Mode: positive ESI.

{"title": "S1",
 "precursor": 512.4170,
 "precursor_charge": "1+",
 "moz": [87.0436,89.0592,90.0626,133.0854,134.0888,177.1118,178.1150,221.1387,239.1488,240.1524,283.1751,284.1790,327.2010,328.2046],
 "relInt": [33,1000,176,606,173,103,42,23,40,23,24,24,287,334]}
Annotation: Fragments: 133.0854 C6H13O3+, 89.0592 C4H9O2+. Ion C26H58NO8+, likely [M+NH4]+ of C26H54O8; structure open. Class: Organooxygen compounds. Confidence 0.93. RT = 11.6 min.
Possible structures for C26H54O8 [M+NH4]+ (probability): Dodecylheptaglycol, CCCCCCCCCCCCOCCOCCOCCOCCOCCOCCOCCO, p=30%; CCCCCCCCCCC(C)OCCOCCOCCOCCOCCOCCOCCO (in silico), p=5%; none of these, p=65%

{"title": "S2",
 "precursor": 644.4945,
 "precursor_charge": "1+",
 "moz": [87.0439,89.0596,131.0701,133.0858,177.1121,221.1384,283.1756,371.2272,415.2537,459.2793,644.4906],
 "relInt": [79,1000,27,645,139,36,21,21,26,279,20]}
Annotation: Fragments: 133.0858 C6H13O3+, 89.0596 C4H9O2+. Level 3: related to the [M+NH4]+ ion of Polidocanol, CCCCCCCCCCCCOCCOCCOCCOCCOCCOCCOCCOCCOCCO, with +C2H4O (+44.0262 Da). Likely C32H66O11, observed as [M+NH4]+. The link is tentative. RT = 11.5 min

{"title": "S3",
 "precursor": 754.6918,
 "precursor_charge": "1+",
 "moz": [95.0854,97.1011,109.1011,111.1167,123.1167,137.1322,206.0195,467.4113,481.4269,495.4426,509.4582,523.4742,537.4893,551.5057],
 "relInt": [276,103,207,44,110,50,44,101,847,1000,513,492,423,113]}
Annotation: Fragment formulas: 123.1167 C9H15+, 109.1011 C8H13+, 97.1011 C7H13+, 95.0854 C7H11+. triacylglycerol; TG 43:0; C46H88O6; [M+NH4]+. RT = 11.7 min

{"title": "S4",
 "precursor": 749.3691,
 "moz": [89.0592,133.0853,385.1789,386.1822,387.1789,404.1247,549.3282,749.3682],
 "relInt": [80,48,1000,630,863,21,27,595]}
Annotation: Unknown. RT = 11.8 min

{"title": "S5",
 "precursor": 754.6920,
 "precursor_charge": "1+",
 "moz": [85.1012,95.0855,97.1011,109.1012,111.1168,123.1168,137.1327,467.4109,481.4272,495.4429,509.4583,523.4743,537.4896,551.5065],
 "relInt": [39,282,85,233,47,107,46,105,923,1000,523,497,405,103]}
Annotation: triacylglycerol; TG 43:0; C46H88O6; [M+NH4]+. Sum composition; the individual chains are not resolved. RT = 11.8 min

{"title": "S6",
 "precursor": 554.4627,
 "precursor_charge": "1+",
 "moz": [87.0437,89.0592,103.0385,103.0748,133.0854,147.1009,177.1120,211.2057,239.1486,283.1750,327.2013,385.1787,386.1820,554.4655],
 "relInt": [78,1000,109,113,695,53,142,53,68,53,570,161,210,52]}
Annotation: Assigned ions: 327.2013 C14H31O8+, 283.1750 C12H27O7+, 239.1486 C10H23O6+, 103.0748 C5H11O2+, 103.0385 C4H7O3+, 87.0437 C4H7O2+. Ion C29H64NO8+, likely [M+NH4]+ of C29H60O8; structure open. Confidence 0.96. RT = 11.7 min.
Possible structures for C29H60O8 [M+NH4]+ (probability): CCCCCCCCCCCCCCCOCCOCCOCCOCCOCCOCCOCCO, p=24%; CCCCCCCCCCCCCC(C)OCCOCCOCCOCCOCCOCCOCCO (in silico), p=6%; none of these, p=70%

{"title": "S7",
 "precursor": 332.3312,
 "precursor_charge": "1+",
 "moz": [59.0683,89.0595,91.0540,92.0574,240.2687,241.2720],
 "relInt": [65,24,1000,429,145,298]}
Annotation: Main product ions: 240.2687 C16H34N+, 91.0540 C7H7+. Benzyl-dimethyl-tetradecylammonium, CCCCCCCCCCCCCC[N+](C)(C)Cc1ccccc1 or a close isomer (C23H42N, [M]+). Confidence 0.95. RT = 11.8 min.
Possible structures for C23H42N [M]+ (probability): Benzyl-dimethyl-tetradecylammonium, CCCCCCCCCCCCCC[N+](C)(C)Cc1ccccc1, p=47%; none of these, p=53%

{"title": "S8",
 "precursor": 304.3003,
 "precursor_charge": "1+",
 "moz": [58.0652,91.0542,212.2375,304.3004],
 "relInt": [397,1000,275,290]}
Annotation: Fragments: 212.2375 C14H30N+, 91.0542 C7H7+, 58.0652 C3H8N+. Benzododecinium, CCCCCCCCCCCC[N+](C)(C)Cc1ccccc1 or a close isomer (C21H38N, [M]+). Class: Benzene and substituted derivatives. Confidence 0.97. RT = 11.8 min.
Possible structures for C21H38N [M]+ (probability): Benzododecinium, CCCCCCCCCCCC[N+](C)(C)Cc1ccccc1, p=97%; none of these, p=3%

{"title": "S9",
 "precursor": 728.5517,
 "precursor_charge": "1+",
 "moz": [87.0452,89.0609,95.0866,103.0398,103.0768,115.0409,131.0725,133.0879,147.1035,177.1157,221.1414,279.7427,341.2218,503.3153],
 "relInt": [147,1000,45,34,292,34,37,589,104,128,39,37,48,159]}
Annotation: No annotation. RT = 11.5 min

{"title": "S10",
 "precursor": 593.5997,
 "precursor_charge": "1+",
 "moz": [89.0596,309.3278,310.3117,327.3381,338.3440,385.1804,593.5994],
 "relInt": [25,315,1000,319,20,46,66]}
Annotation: Unknown. RT = 11.7 min

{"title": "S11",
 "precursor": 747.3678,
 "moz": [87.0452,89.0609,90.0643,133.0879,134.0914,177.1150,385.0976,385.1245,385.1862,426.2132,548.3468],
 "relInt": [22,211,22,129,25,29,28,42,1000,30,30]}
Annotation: Unknown. RT = 11.8 min

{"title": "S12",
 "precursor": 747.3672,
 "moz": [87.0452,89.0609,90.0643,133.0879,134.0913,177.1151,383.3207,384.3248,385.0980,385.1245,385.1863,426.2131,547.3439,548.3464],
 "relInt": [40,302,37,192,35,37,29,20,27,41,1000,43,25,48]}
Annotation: Unknown. RT = 11.7 min

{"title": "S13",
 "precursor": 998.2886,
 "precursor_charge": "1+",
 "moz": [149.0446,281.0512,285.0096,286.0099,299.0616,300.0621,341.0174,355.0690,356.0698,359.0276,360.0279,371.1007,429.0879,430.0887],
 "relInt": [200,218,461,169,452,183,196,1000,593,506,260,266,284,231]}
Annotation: Not annotated. RT = 11.5 min

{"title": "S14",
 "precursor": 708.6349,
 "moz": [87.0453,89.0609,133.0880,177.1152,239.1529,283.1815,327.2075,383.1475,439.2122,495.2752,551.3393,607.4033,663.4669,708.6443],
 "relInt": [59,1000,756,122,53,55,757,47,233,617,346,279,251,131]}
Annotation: Unknown. RT = 11.8 min

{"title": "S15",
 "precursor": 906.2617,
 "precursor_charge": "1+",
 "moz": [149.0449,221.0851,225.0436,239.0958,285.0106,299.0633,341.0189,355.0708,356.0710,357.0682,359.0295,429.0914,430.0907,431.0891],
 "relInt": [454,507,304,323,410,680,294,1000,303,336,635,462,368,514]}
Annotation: Unknown. RT = 11.7 min

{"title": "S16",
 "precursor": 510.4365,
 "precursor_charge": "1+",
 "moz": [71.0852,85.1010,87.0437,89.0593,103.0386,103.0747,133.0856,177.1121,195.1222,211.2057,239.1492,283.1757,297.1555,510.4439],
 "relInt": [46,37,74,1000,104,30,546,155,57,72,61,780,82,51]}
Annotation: Peaks explained: 283.1757 C12H27O7+, 211.2057 C14H27O+, 103.0386 C4H7O3+, 87.0437 C4H7O2+. Ion C27H60NO7+, likely [M+NH4]+ of C27H56O7; structure open. Confidence 0.95. RT = 11.7 min.
Possible structures for C27H56O7 [M+NH4]+ (probability): CCCCCCCCCCCCCCCOCCOCCOCCOCCOCCOCCO, p=36%; CCCCCCCCCCCCCC(C)OCCOCCOCCOCCOCCOCCO (in silico), p=7%; none of these, p=57%

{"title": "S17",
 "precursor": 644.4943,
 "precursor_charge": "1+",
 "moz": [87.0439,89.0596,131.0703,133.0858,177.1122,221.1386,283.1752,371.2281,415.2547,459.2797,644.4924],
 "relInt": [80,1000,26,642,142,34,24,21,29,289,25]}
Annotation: Peaks explained: 459.2797 C20H43O11+, 133.0858 C6H13O3+, 89.0596 C4H9O2+. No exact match. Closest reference: Polidocanol, CCCCCCCCCCCCOCCOCCOCCOCCOCCOCCOCCOCCOCCO ([M+NH4]+ 600.4681), shifted by +44.0262 (+C2H4O). Ion C32H70NO11+, neutral C32H66O11. The scaffold is a hypothesis. RT = 11.6 min

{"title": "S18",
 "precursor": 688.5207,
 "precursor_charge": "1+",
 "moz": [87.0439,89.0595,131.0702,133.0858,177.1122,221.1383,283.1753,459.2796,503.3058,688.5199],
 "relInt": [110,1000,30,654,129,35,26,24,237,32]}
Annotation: Peaks explained: 503.3058 C22H47O12+, 221.1383 C10H21O5+, 177.1122 C8H17O4+, 133.0858 C6H13O3+, 89.0595 C4H9O2+, 87.0439 C4H7O2+. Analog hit: Polidocanol | CCCCCCCCCCCCOCCOCCOCCOCCOCCOCCOCCOCCOCCO | [M+NH4]+ | delta +88.0524 | +C4H8O2. Ion C34H74NO12+, neutral C34H70O12. The formula is firmer than the structure. RT = 11.7 min

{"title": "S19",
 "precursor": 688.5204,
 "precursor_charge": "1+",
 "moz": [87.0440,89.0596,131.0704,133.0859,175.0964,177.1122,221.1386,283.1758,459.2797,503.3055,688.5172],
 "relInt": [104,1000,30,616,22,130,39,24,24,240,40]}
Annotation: Main product ions: 503.3055 C22H47O12+, 177.1122 C8H17O4+, 133.0859 C6H13O3+, 89.0596 C4H9O2+. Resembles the [M+NH4]+ spectrum of Polidocanol (CCCCCCCCCCCCOCCOCCOCCOCCOCCOCCOCCOCCOCCO, m/z 600.4681); the precursor differs by +C4H8O2. So [M+NH4]+ of C34H70O12. The scaffold is a hypothesis. RT = 11.8 min

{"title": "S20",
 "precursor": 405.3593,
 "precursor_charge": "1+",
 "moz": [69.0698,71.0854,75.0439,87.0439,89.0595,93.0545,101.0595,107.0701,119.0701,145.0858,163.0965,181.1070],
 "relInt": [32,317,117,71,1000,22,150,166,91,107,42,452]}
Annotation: Peaks explained: 181.1070 C7H17O5+, 71.0854 C5H11+. Ion C23H49O5+, likely [M+H]+ of C23H48O5; structure open. Class: Glycerolipids. Confidence 0.99. RT = 11.6 min.
Possible structures for C23H48O5 [M+H]+ (probability): CCCCCCCCCCCCCCCCOCC(O)COCCOCCO (in silico), p=9%; 3-(3-hexadecoxy-2-methoxypropoxy)propane-1,2-diol, CCCCCCCCCCCCCCCCOCC(COCC(O)CO)OC, p=3%; 1-octoxy-3-[2-(2-octoxyethoxy)ethoxy]propan-2-ol, CCCCCCCCOCCOCCOCC(O)COCCCCCCCC, p=3%; none of these, p=85%

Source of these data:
Organism or sample type: Escherichia coli
MS platform: Orbitrap ID-X
Preparation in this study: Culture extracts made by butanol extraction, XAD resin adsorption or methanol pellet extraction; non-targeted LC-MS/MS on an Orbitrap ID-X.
Extract: butanol
Method: Orbitrap ID-X LC-MS/MS
Project: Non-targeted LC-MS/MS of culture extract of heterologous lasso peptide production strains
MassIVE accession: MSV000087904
